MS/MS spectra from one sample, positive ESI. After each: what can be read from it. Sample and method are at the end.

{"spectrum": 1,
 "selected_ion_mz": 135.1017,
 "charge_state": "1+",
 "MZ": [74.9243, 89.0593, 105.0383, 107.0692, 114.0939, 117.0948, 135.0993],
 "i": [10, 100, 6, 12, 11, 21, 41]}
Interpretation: Ion C6H15O3+, likely [M+H]+ of C6H14O3; structure open. Observed at 0.8 min.
Possible structures for C6H14O3 [M+H]+ (probability): 2-(2-Ethoxyethoxy)ethanol, CCOCCOCCO 29% | none of these 71%
Peaks: 89.0593 C4H9O2+ (C2H6O lost) | 107.0692 C4H11O3+ (C2H4 lost)

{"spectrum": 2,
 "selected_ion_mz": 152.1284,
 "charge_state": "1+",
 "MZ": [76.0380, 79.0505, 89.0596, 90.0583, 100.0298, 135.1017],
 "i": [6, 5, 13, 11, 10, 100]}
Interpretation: Composition C6H18NO3+; not identified further. Observed at 0.8 min.
Possible structures for C6H14O3 [M+NH4]+ (probability): 2-(2-Ethoxyethoxy)ethanol, CCOCCOCCO 40% | none of these 60%
Peaks: 89.0596 C4H9O2+ (C2H9NO lost) | 135.1017 C6H15O3+ (NH3 lost)

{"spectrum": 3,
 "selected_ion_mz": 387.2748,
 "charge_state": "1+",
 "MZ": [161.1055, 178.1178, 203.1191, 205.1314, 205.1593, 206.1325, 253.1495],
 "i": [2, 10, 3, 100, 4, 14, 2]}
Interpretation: Composition C20H36N4NaO2+; not identified further. Observed at 2.8 min.
Peaks: 205.1314 C10H18N2NaO+

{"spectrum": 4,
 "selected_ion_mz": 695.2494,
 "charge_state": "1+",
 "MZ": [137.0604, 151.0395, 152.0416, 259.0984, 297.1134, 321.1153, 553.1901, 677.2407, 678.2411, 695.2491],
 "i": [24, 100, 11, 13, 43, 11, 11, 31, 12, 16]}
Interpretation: Composition C40H39O11+; not identified further. Observed at 3.4 min.
Peaks: 137.0604 C8H9O2+ | 151.0395 C8H7O3+ | 297.1134 C18H17O4+ | 677.2407 C40H37O10+ (H2O lost) | 695.2491 C40H39O11+ precursor

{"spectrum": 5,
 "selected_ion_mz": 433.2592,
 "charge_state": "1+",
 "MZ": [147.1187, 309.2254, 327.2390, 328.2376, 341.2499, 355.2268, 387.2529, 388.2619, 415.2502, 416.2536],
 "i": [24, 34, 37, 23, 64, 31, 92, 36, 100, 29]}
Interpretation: Composition C25H37O6+; not identified further. Observed at 4.5 min.
Possible structures for C25H36O6 [M+H]+ (probability): Erinacine E, CC(C)C1=C2C3CC=C4C(O)C5(O)COC6OC(C4C6(O)C5O)C3(C)CCC2(C)CC1 15% | none of these 85%
Peaks: 328.2376 C22H32O2+• | 355.2268 C23H31O3+ (C2H6O3 lost) | 387.2529 C24H35O4+ (CH2O2 lost) | 388.2619 C24H36O4+• | 415.2502 C25H35O5+ (H2O lost)

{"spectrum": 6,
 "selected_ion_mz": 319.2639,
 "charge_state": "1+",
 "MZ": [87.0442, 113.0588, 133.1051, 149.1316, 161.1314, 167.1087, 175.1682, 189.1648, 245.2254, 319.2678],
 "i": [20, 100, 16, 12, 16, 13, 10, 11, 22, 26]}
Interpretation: Composition C21H35O2+; not identified further. Observed at 5.6 min.
Possible structures (probability): 3alpha-hydroxy-5alpha-pregnan-20-one, CC(=O)C1CCC2C3CCC4CC(O)CCC4(C)C3CCC12C as [M+H]+ 35% | Pregnanetriol, CC(O)C1(O)CCC2C3CCC4CC(O)CCC4(C)C3CCC21C as [M+H-H2O]+ 20% | 5alpha-pregnan-20beta-ol-3-one, CC(O)C1CCC2C3CCC4CC(=O)CCC4(C)C3CCC12C as [M+H]+ 5% | none of these 40%
Peaks: 87.0442 C4H7O2+ | 113.0588 C6H9O2+ | 149.1316 C11H17+ | 161.1314 C12H17+ | 175.1682 C10H23O2+ | 189.1648 C14H21+ | 245.2254 C18H29+ (C3H6O2 lost)

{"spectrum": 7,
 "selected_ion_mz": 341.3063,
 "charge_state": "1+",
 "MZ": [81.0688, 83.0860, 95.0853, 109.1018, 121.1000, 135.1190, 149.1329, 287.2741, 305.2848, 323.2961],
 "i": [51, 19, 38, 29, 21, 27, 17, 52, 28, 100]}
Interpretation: Composition C21H41O3+; not identified further. Observed at 5.7 min.
Peaks: 81.0688 C6H9+ | 83.0860 C6H11+ | 95.0853 C7H11+ | 109.1018 C8H13+ | 121.1000 C9H13+ | 149.1329 C11H17+ | 287.2741 C21H35+ (3 H2O lost) | 305.2848 C21H37O+ (2 H2O lost) | 323.2961 C21H39O2+ (H2O lost)

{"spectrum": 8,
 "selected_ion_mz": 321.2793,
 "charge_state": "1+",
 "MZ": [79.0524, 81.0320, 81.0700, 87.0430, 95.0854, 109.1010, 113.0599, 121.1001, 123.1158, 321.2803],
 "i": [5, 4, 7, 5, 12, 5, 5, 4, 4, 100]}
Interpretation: Composition C21H37O2+; not identified further. Observed at 5.9 min.
Peaks: 81.0700 C6H9+ | 87.0430 C4H7O2+ | 95.0854 C7H11+ | 109.1010 C8H13+ | 113.0599 C6H9O2+ | 121.1001 C9H13+ | 123.1158 C9H15+ | 321.2803 C21H37O2+ precursor

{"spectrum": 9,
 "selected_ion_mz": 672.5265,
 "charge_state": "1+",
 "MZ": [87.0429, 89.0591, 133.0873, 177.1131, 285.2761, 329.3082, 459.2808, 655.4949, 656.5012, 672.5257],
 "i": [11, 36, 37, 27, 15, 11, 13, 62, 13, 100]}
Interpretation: Ion C34H74NO11+, likely [M+NH4]+ of C34H70O11; structure open. Likely class: Organooxygen compounds. Observed at 6.4 min.
Possible structures for C34H70O11 [M+NH4]+ (probability): CCCCCCCCCCCCCCOCCOCCOCCOCCOCCOCCOCCOCCOCCOCCO 49% | none of these 51%
Peaks: 87.0429 C4H7O2+ | 89.0591 C4H9O2+ | 177.1131 C8H17O4+ | 329.3082 C23H39N+• | 459.2808 C20H43O11+ | 655.4949 C34H71O11+ (NH3 lost) | 672.5257 C34H74NO11+ precursor

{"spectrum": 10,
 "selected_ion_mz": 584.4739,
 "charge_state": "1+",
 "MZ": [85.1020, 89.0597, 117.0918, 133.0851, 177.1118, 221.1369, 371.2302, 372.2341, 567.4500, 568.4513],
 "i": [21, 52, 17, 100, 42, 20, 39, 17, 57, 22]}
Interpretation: Ion C30H66NO9+, likely [M+NH4]+ of C30H62O9; structure open. Likely class: Organooxygen compounds. Observed at 6.4 min.
Possible structures for C30H62O9 [M+NH4]+ (probability): CCCCCCCCCCCCCCOCCOCCOCCOCCOCCOCCOCCOCCO 51% | none of these 49%
Peaks: 85.1020 C6H13+ | 89.0597 C4H9O2+ | 117.0918 C6H13O2+ | 133.0851 C6H13O3+ | 177.1118 C8H17O4+ | 221.1369 C10H21O5+ | 567.4500 C30H63O9+ (NH3 lost)

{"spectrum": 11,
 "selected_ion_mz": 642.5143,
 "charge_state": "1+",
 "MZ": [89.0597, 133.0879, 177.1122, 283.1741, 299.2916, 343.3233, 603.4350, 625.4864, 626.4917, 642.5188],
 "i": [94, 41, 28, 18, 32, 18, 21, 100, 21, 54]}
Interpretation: Composition C33H72NO10+; not identified further. Likely class: Organooxygen compounds. Observed at 6.8 min.
Peaks: 89.0597 C4H9O2+ | 177.1122 C8H17O4+ | 283.1741 C12H27O7+ | 343.3233 C24H41N+• | 625.4864 C33H69O10+ (NH3 lost) | 642.5188 C33H72NO10+ precursor
